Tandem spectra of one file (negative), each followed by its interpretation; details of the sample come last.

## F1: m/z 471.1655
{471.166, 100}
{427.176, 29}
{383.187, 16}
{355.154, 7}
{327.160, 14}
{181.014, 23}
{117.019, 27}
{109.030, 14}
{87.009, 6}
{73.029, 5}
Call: Ion formula probably C25H27O9-.
Peak assignments: 73.029 C3H5O2- | 87.009 C3H3O3- | 109.030 C6H5O2- | 117.019 C4H5O4- | 181.014 C8H5O5- | 327.160 C20H23O4- | 383.187 C23H27O5- (C2O4 lost) | 427.176 C24H27O7- (CO2 lost) | 471.166 C25H27O9- (precursor)

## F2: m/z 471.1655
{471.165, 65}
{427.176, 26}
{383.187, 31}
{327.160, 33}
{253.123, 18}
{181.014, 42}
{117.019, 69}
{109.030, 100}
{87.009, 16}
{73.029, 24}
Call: Ion formula probably C25H27O9-.
Peak assignments: 73.029 C3H5O2- | 87.009 C3H3O3- | 109.030 C6H5O2- | 117.019 C4H5O4- | 181.014 C8H5O5- | 253.123 C17H17O2- | 327.160 C20H23O4- | 383.187 C23H27O5- (C2O4 lost) | 427.176 C24H27O7- (CO2 lost) | 471.165 C25H27O9- (precursor)

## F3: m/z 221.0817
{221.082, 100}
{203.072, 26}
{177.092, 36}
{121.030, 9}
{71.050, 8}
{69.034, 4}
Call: C12H13O4-; most likely C12H14O4 as [M-H]-. No structure assigned.
Peak assignments: 69.034 C4H5O- | 71.050 C4H7O- | 121.030 C7H5O2- | 177.092 C11H13O2- (CO2 lost) | 203.072 C12H11O3- (H2O lost) | 221.082 C12H13O4- (precursor)

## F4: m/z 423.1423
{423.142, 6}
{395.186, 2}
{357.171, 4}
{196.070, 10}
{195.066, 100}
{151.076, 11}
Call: Composition C22H24NaO7-; not identified further. This ion alone may not settle the call.
Peak assignments: 151.076 C9H11O2- | 195.066 C10H11O4- | 423.142 C22H24NaO7- (precursor)

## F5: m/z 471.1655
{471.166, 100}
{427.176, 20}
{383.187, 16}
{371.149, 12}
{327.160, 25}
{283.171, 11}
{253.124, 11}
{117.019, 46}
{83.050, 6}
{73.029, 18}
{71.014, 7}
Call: Ion formula probably C25H27O9-.
Peak assignments: 71.014 C3H3O2- | 73.029 C3H5O2- | 83.050 C5H7O- | 117.019 C4H5O4- | 253.124 C17H17O2- | 283.171 C19H23O2- | 327.160 C20H23O4- | 371.149 C21H23O6- | 383.187 C23H27O5- (C2O4 lost) | 427.176 C24H27O7- (CO2 lost) | 471.166 C25H27O9- (precursor)
